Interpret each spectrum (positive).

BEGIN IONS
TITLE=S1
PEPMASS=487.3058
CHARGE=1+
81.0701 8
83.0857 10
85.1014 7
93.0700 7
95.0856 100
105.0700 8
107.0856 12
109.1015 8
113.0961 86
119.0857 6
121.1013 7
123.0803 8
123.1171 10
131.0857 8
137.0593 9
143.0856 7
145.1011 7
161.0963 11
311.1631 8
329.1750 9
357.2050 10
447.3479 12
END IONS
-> Precursor ion composition C29H43O6+; no structure assigned. Retention 13.2 min.
Annotated peaks: m/z 81.0701 C6H9+ | m/z 83.0857 C6H11+ | m/z 85.1014 C6H13+ | m/z 93.0700 C7H9+ | m/z 95.0856 C7H11+ | m/z 105.0700 C8H9+ | m/z 107.0856 C8H11+ | m/z 109.1015 C8H13+ | m/z 113.0961 C7H13O+ | m/z 119.0857 C9H11+ | m/z 121.1013 C9H13+ | m/z 123.0803 C8H11O+ | m/z 123.1171 C9H15+ | m/z 131.0857 C10H11+ | m/z 137.0593 C8H9O2+ | m/z 143.0856 C11H11+ | m/z 145.1011 C11H13+ | m/z 161.0963 C11H13O+ | m/z 311.1631 C20H23O3+ | m/z 329.1750 C20H25O4+ | m/z 357.2050 C22H29O4+

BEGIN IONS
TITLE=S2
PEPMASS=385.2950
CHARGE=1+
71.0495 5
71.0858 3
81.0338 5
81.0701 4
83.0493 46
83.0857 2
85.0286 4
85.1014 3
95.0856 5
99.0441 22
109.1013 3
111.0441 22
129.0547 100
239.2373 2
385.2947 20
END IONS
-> Ion formula C22H41O5+; adduct and structure open. (p = 0.98). Retention 13.2 min.
Annotated peaks: m/z 71.0495 C4H7O+ | m/z 81.0338 C5H5O+ | m/z 81.0701 C6H9+ | m/z 83.0493 C5H7O+ | m/z 85.0286 C4H5O2+ | m/z 95.0856 C7H11+ | m/z 99.0441 C5H7O2+ | m/z 111.0441 C6H7O2+ | m/z 129.0547 C6H9O3+ | m/z 385.2947 C22H41O5+ precursor

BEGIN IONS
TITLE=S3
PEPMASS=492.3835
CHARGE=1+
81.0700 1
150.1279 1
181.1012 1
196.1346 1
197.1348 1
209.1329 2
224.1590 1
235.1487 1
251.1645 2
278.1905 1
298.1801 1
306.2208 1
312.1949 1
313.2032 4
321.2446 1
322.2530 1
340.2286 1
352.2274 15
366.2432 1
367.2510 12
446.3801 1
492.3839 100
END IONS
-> Tentative composition C33H50NO2+. (p = 0.53). Retention 13.2 min.
Annotated peaks: m/z 150.1279 C10H16N+ | m/z 181.1012 C14H13+ | m/z 209.1329 C16H17+ | m/z 235.1487 C18H19+ | m/z 278.1905 C20H24N+ | m/z 298.1801 C19H24NO2+ | m/z 306.2208 C22H28N+ | m/z 313.2032 C20H27NO2+• | m/z 322.2530 C23H32N+ | m/z 340.2286 C22H30NO2+ | m/z 352.2274 C23H30NO2+ | m/z 366.2432 C24H32NO2+ | m/z 367.2510 C24H33NO2+• | m/z 446.3801 C32H48N+ loss of CH2O2 | m/z 492.3839 C33H50NO2+ precursor

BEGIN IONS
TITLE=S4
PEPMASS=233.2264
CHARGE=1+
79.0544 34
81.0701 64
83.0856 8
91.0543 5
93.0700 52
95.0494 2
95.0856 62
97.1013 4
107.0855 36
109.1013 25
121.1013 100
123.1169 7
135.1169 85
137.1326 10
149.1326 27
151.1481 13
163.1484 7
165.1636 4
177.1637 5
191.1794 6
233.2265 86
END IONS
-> Ion formula C17H29+; adduct and structure open. (p = 1.00). Retention 13.3 min.
Annotated peaks: m/z 79.0544 C6H7+ | m/z 81.0701 C6H9+ | m/z 83.0856 C6H11+ | m/z 91.0543 C7H7+ | m/z 93.0700 C7H9+ | m/z 95.0856 C7H11+ | m/z 107.0855 C8H11+ | m/z 109.1013 C8H13+ | m/z 121.1013 C9H13+ | m/z 123.1169 C9H15+ | m/z 135.1169 C10H15+ loss of C7H14 | m/z 137.1326 C10H17+ loss of C7H12 | m/z 149.1326 C11H17+ loss of C6H12 | m/z 151.1481 C11H19+ loss of C6H10 | m/z 163.1484 C12H19+ loss of C5H10 | m/z 165.1636 C12H21+ loss of C5H8 | m/z 177.1637 C13H21+ loss of C4H8 | m/z 191.1794 C14H23+ loss of C3H6 | m/z 233.2265 C17H29+ precursor

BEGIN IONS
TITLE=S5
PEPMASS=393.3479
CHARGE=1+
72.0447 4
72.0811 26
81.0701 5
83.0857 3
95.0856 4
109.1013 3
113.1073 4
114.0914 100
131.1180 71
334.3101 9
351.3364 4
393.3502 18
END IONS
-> Likely formula C24H44N2O2 ([M+H]+, ion C24H45N2O2+). (p = 0.89). Retention 13.3 min.
Annotated peaks: m/z 72.0447 C3H6NO+ | m/z 72.0811 C4H10N+ | m/z 81.0701 C6H9+ | m/z 95.0856 C7H11+ | m/z 113.1073 C6H13N2+ | m/z 114.0914 C6H12NO+ | m/z 131.1180 C6H15N2O+ | m/z 334.3101 C22H40NO+ loss of C2H5NO | m/z 393.3502 C24H45N2O2+ precursor

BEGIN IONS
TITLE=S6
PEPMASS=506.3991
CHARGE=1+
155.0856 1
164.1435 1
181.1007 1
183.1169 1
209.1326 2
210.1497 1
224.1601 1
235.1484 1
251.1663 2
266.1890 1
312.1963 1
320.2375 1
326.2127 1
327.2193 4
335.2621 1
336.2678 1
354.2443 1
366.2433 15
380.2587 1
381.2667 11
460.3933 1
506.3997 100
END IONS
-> Tentative composition C34H52NO2+. (p = 0.59). Retention 13.3 min.
Annotated peaks: m/z 164.1435 C11H18N+ | m/z 181.1007 C14H13+ | m/z 183.1169 C14H15+ | m/z 209.1326 C16H17+ | m/z 210.1497 C12H20NO2+ | m/z 235.1484 C18H19+ | m/z 251.1663 C18H21N+• | m/z 312.1963 C20H26NO2+ | m/z 320.2375 C23H30N+ | m/z 327.2193 C21H29NO2+• | m/z 336.2678 C24H34N+ | m/z 354.2443 C23H32NO2+ | m/z 366.2433 C24H32NO2+ | m/z 380.2587 C25H34NO2+ | m/z 381.2667 C25H35NO2+• | m/z 460.3933 C33H50N+ loss of CH2O2 | m/z 506.3997 C34H52NO2+ precursor

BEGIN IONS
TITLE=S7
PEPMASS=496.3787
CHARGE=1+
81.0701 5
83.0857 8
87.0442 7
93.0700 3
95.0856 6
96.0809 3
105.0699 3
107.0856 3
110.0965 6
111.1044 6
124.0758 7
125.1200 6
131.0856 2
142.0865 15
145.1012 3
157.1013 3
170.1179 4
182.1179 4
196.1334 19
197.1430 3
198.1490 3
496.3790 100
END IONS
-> Tentative composition C32H50NO3+. (p = 0.70). Retention 13.3 min.
Annotated peaks: m/z 81.0701 C6H9+ | m/z 83.0857 C6H11+ | m/z 87.0442 C4H7O2+ | m/z 93.0700 C7H9+ | m/z 95.0856 C7H11+ | m/z 96.0809 C6H10N+ | m/z 105.0699 C8H9+ | m/z 107.0856 C8H11+ | m/z 110.0965 C7H12N+ | m/z 124.0758 C7H10NO+ | m/z 131.0856 C10H11+ | m/z 142.0865 C7H12NO2+ | m/z 145.1012 C11H13+ | m/z 157.1013 C12H13+ | m/z 170.1179 C9H16NO2+ | m/z 182.1179 C10H16NO2+ | m/z 196.1334 C11H18NO2+ | m/z 198.1490 C11H20NO2+ | m/z 496.3790 C32H50NO3+ precursor

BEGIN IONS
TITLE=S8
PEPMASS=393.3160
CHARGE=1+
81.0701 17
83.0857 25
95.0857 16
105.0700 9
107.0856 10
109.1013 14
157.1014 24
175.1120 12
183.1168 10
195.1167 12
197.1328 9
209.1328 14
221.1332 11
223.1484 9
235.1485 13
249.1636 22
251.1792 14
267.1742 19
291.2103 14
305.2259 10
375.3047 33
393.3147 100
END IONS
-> Ion formula C28H41O+; adduct and structure open. (p = 0.99). Retention 13.4 min.
Annotated peaks: m/z 81.0701 C6H9+ | m/z 83.0857 C6H11+ | m/z 95.0857 C7H11+ | m/z 105.0700 C8H9+ | m/z 107.0856 C8H11+ | m/z 109.1013 C8H13+ | m/z 157.1014 C12H13+ | m/z 175.1120 C12H15O+ | m/z 183.1168 C14H15+ | m/z 195.1167 C15H15+ | m/z 197.1328 C15H17+ | m/z 209.1328 C16H17+ | m/z 221.1332 C17H17+ | m/z 223.1484 C17H19+ | m/z 235.1485 C18H19+ | m/z 249.1636 C19H21+ | m/z 251.1792 C19H23+ | m/z 267.1742 C19H23O+ | m/z 291.2103 C22H27+ | m/z 305.2259 C23H29+ loss of C5H12O | m/z 375.3047 C28H39+ loss of H2O | m/z 393.3147 C28H41O+ precursor

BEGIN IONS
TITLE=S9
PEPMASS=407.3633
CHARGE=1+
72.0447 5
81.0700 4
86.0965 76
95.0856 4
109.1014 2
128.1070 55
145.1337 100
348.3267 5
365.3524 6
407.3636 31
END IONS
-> Likely formula C25H46N2O2 ([M+H]+, ion C25H47N2O2+). Likely class: Carboximidic acids and derivatives. (p = 0.95). Retention 13.4 min.
Annotated peaks: m/z 72.0447 C3H6NO+ | m/z 81.0700 C6H9+ | m/z 86.0965 C5H12N+ | m/z 128.1070 C7H14NO+ | m/z 145.1337 C7H17N2O+ | m/z 348.3267 C23H42NO+ loss of C2H5NO | m/z 365.3524 C23H45N2O+ loss of C2H2O | m/z 407.3636 C25H47N2O2+ precursor

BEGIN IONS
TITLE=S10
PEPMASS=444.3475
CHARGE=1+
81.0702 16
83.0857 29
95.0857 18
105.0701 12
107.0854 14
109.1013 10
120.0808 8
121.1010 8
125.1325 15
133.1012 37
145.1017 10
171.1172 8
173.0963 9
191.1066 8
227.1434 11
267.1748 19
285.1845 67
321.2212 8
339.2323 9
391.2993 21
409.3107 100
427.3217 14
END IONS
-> Ion formula C28H46NO3+; adduct and structure open. (p = 0.99). Retention 13.5 min.
Annotated peaks: m/z 81.0702 C6H9+ | m/z 83.0857 C6H11+ | m/z 95.0857 C7H11+ | m/z 105.0701 C8H9+ | m/z 107.0854 C8H11+ | m/z 109.1013 C8H13+ | m/z 121.1010 C9H13+ | m/z 125.1325 C9H17+ | m/z 133.1012 C10H13+ | m/z 145.1017 C11H13+ | m/z 171.1172 C13H15+ | m/z 173.0963 C12H13O+ | m/z 191.1066 C12H15O2+ | m/z 227.1434 C16H19O+ | m/z 285.1845 C19H25O2+ | m/z 391.2993 C28H39O+ loss of 2 H2O + NH3 | m/z 409.3107 C28H41O2+ loss of H2O + NH3 | m/z 427.3217 C28H43O3+ loss of NH3

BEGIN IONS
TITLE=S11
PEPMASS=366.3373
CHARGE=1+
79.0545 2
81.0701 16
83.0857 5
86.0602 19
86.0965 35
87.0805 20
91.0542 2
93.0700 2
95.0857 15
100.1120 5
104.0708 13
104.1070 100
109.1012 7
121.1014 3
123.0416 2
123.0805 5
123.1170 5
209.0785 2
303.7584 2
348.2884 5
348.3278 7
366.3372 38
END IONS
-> Likely formula C23H43NO2 ([M+H]+, ion C23H44NO2+). (p = 0.92). Retention 13.6 min.
Structure candidates for C23H43NO2 [M+H]+, most likely first: CCCCCC=CCC=CCCCCCCCC(=O)NCCCCCO (in silico), p=0.17 | CCCCCC=CCC=CCCCCCCCC(=O)NC(CO)C(C)C, p=0.13 | N-[(2S)-1-hydroxypentan-2-yl]octadeca-9,12-dienamide, CCCCCC=CCC=CCCCCCCCC(=O)NC(CO)CCC, p=0.07 | something else, p=0.63
Annotated peaks: m/z 81.0701 C6H9+ | m/z 83.0857 C6H11+ | m/z 86.0602 C4H8NO+ | m/z 86.0965 C5H12N+ | m/z 87.0805 C5H11O+ | m/z 95.0857 C7H11+ | m/z 100.1120 C6H14N+ | m/z 104.0708 C4H10NO2+ | m/z 104.1070 C5H14NO+ | m/z 109.1012 C8H13+ | m/z 123.0805 C8H11O+ | m/z 123.1170 C9H15+ | m/z 348.3278 C23H42NO+ loss of H2O | m/z 366.3372 C23H44NO2+ precursor

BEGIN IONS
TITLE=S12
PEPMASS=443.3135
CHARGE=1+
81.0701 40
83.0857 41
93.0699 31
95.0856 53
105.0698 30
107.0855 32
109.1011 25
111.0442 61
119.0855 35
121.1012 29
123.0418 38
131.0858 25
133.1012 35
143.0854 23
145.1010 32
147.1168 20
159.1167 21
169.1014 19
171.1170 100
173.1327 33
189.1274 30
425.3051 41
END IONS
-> Tentative composition C28H43O4+. This ion alone may not settle the call. (p = 0.81). Retention 13.6 min.
Annotated peaks: m/z 81.0701 C6H9+ | m/z 83.0857 C6H11+ | m/z 93.0699 C7H9+ | m/z 95.0856 C7H11+ | m/z 105.0698 C8H9+ | m/z 107.0855 C8H11+ | m/z 109.1011 C8H13+ | m/z 111.0442 C6H7O2+ | m/z 119.0855 C9H11+ | m/z 121.1012 C9H13+ | m/z 131.0858 C10H11+ | m/z 133.1012 C10H13+ | m/z 143.0854 C11H11+ | m/z 145.1010 C11H13+ | m/z 147.1168 C11H15+ | m/z 159.1167 C12H15+ | m/z 169.1014 C13H13+ | m/z 171.1170 C13H15+ | m/z 173.1327 C13H17+ | m/z 189.1274 C13H17O+ | m/z 425.3051 C28H41O3+ loss of H2O

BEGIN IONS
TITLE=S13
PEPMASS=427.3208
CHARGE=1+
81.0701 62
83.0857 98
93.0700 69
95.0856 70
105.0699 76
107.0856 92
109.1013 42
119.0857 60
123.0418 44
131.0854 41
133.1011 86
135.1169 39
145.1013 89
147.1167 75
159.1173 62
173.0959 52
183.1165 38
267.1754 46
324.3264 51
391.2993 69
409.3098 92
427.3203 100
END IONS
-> Ion formula C28H43O3+; adduct and structure open. Likely class: Steroids and steroid derivatives. (p = 1.00). Retention 13.7 min.
Annotated peaks: m/z 81.0701 C6H9+ | m/z 83.0857 C6H11+ | m/z 93.0700 C7H9+ | m/z 95.0856 C7H11+ | m/z 105.0699 C8H9+ | m/z 107.0856 C8H11+ | m/z 109.1013 C8H13+ | m/z 119.0857 C9H11+ | m/z 131.0854 C10H11+ | m/z 133.1011 C10H13+ | m/z 135.1169 C10H15+ | m/z 145.1013 C11H13+ | m/z 147.1167 C11H15+ | m/z 159.1173 C12H15+ | m/z 173.0959 C12H13O+ | m/z 183.1165 C14H15+ | m/z 267.1754 C19H23O+ | m/z 391.2993 C28H39O+ loss of 2 H2O | m/z 409.3098 C28H41O2+ loss of H2O | m/z 427.3203 C28H43O3+ precursor

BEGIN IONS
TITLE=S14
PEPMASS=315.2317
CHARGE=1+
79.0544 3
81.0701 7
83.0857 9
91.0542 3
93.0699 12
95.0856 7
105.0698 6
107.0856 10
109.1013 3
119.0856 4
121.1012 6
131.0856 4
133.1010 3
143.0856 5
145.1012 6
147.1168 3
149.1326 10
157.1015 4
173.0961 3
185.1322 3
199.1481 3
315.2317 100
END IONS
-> Ion formula C21H31O2+; adduct and structure open. (p = 0.99). Retention 13.8 min.
Annotated peaks: m/z 79.0544 C6H7+ | m/z 81.0701 C6H9+ | m/z 83.0857 C6H11+ | m/z 91.0542 C7H7+ | m/z 93.0699 C7H9+ | m/z 95.0856 C7H11+ | m/z 105.0698 C8H9+ | m/z 107.0856 C8H11+ | m/z 109.1013 C8H13+ | m/z 119.0856 C9H11+ | m/z 121.1012 C9H13+ | m/z 131.0856 C10H11+ | m/z 133.1010 C10H13+ | m/z 143.0856 C11H11+ | m/z 145.1012 C11H13+ | m/z 147.1168 C11H15+ | m/z 149.1326 C11H17+ | m/z 157.1015 C12H13+ | m/z 173.0961 C12H13O+ | m/z 185.1322 C14H17+ | m/z 199.1481 C15H19+ | m/z 315.2317 C21H31O2+ precursor

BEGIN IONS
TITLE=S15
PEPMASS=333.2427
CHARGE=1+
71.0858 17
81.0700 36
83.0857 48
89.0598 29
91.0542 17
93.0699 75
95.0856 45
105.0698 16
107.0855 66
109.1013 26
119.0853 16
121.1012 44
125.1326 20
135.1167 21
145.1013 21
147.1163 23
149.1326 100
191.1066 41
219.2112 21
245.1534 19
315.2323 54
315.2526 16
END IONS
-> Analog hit: FA 18:3;O | [M+H-H2O]+ | delta +56.0262 | +C3H4O. Ion formula C21H33O3+. The formula is firmer than the structure. Retention 14.0 min.
Annotated peaks: m/z 81.0700 C6H9+ | m/z 83.0857 C6H11+ | m/z 91.0542 C7H7+ | m/z 93.0699 C7H9+ | m/z 95.0856 C7H11+ | m/z 105.0698 C8H9+ | m/z 107.0855 C8H11+ | m/z 109.1013 C8H13+ | m/z 119.0853 C9H11+ | m/z 121.1012 C9H13+ | m/z 135.1167 C10H15+ | m/z 145.1013 C11H13+ | m/z 147.1163 C11H15+ | m/z 149.1326 C11H17+ | m/z 315.2323 C21H31O2+ loss of H2O

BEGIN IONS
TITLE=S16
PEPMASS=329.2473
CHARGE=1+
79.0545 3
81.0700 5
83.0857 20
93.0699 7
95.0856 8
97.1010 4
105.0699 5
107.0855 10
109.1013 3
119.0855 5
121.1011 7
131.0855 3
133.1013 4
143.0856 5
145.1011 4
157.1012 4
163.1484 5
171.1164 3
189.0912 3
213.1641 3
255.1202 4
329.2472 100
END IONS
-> Tentative composition C22H33O2+. (p = 0.82). Retention 14.0 min.
Annotated peaks: m/z 79.0545 C6H7+ | m/z 81.0700 C6H9+ | m/z 83.0857 C6H11+ | m/z 93.0699 C7H9+ | m/z 95.0856 C7H11+ | m/z 97.1010 C7H13+ | m/z 105.0699 C8H9+ | m/z 107.0855 C8H11+ | m/z 109.1013 C8H13+ | m/z 119.0855 C9H11+ | m/z 121.1011 C9H13+ | m/z 131.0855 C10H11+ | m/z 133.1013 C10H13+ | m/z 143.0856 C11H11+ | m/z 145.1011 C11H13+ | m/z 157.1012 C12H13+ | m/z 163.1484 C12H19+ | m/z 171.1164 C13H15+ | m/z 189.0912 C12H13O2+ | m/z 213.1641 C16H21+ | m/z 329.2472 C22H33O2+ precursor

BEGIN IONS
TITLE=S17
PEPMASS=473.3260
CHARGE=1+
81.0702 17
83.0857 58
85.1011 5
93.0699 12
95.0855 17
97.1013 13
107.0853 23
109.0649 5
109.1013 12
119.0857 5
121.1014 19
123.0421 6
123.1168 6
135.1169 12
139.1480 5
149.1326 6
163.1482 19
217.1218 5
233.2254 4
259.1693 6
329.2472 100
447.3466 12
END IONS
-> Ion formula C29H45O5+; adduct and structure open. (p = 0.98). Retention 14.0 min.
Annotated peaks: m/z 81.0702 C6H9+ | m/z 83.0857 C6H11+ | m/z 85.1011 C6H13+ | m/z 93.0699 C7H9+ | m/z 95.0855 C7H11+ | m/z 97.1013 C7H13+ | m/z 107.0853 C8H11+ | m/z 109.0649 C7H9O+ | m/z 109.1013 C8H13+ | m/z 119.0857 C9H11+ | m/z 121.1014 C9H13+ | m/z 123.1168 C9H15+ | m/z 135.1169 C10H15+ | m/z 139.1480 C10H19+ | m/z 149.1326 C11H17+ | m/z 163.1482 C12H19+ | m/z 217.1218 C14H17O2+ | m/z 233.2254 C17H29+ | m/z 259.1693 C17H23O2+ | m/z 329.2472 C22H33O2+

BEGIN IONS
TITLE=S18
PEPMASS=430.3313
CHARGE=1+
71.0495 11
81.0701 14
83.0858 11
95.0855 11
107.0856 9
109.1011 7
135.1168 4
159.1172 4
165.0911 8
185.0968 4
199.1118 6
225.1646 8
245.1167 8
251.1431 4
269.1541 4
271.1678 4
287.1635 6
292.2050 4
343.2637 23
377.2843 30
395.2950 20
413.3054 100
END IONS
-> Ion formula C27H44NO3+; adduct and structure open. (p = 1.00). Retention 14.0 min.
Annotated peaks: m/z 71.0495 C4H7O+ | m/z 81.0701 C6H9+ | m/z 83.0858 C6H11+ | m/z 95.0855 C7H11+ | m/z 107.0856 C8H11+ | m/z 109.1011 C8H13+ | m/z 165.0911 C10H13O2+ | m/z 199.1118 C14H15O+ | m/z 225.1646 C17H21+ | m/z 245.1167 C15H17O3+ | m/z 287.1635 C18H23O3+ | m/z 343.2637 C23H35O2+ loss of C4H9NO | m/z 377.2843 C27H37O+ loss of 2 H2O + NH3 | m/z 395.2950 C27H39O2+ loss of H2O + NH3 | m/z 413.3054 C27H41O3+ loss of NH3

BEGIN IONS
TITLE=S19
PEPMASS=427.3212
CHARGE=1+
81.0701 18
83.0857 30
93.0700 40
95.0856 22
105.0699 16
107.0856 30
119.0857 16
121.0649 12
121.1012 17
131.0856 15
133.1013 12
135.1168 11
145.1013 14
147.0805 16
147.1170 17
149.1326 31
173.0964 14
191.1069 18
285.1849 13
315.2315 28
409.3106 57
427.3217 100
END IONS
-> Ion formula C28H43O3+; adduct and structure open. Likely class: Steroids and steroid derivatives. (p = 0.99). Retention 14.1 min.
Annotated peaks: m/z 81.0701 C6H9+ | m/z 83.0857 C6H11+ | m/z 93.0700 C7H9+ | m/z 95.0856 C7H11+ | m/z 105.0699 C8H9+ | m/z 107.0856 C8H11+ | m/z 119.0857 C9H11+ | m/z 121.0649 C8H9O+ | m/z 121.1012 C9H13+ | m/z 131.0856 C10H11+ | m/z 133.1013 C10H13+ | m/z 135.1168 C10H15+ | m/z 145.1013 C11H13+ | m/z 147.0805 C10H11O+ | m/z 147.1170 C11H15+ | m/z 149.1326 C11H17+ | m/z 173.0964 C12H13O+ | m/z 191.1069 C12H15O2+ | m/z 285.1849 C19H25O2+ | m/z 315.2315 C21H31O2+ | m/z 409.3106 C28H41O2+ loss of H2O | m/z 427.3217 C28H43O3+ precursor

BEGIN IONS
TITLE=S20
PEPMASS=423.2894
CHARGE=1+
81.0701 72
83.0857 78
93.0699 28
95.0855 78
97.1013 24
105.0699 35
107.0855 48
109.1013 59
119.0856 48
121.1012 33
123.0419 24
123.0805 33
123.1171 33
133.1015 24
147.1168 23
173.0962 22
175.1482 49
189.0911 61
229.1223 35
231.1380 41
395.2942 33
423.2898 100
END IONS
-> Ion formula C28H39O3+; adduct and structure open. (p = 0.94). Retention 14.1 min.
Annotated peaks: m/z 81.0701 C6H9+ | m/z 83.0857 C6H11+ | m/z 93.0699 C7H9+ | m/z 95.0855 C7H11+ | m/z 97.1013 C7H13+ | m/z 105.0699 C8H9+ | m/z 107.0855 C8H11+ | m/z 109.1013 C8H13+ | m/z 119.0856 C9H11+ | m/z 121.1012 C9H13+ | m/z 123.0805 C8H11O+ | m/z 123.1171 C9H15+ | m/z 133.1015 C10H13+ | m/z 147.1168 C11H15+ | m/z 173.0962 C12H13O+ | m/z 175.1482 C13H19+ | m/z 189.0911 C12H13O2+ | m/z 229.1223 C15H17O2+ | m/z 231.1380 C15H19O2+ | m/z 395.2942 C27H39O2+ loss of CO | m/z 423.2898 C28H39O3+ precursor

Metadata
Source: Ampelomyces
Mass spectrometer: Q Exactive
Run details: material: fungal Mycelia; time: 1 month; method: Scherzo column, positive ESI, Q Exactive; extract: methanol-water (1:1)
Project: Tomato Endophyte Positive Mode
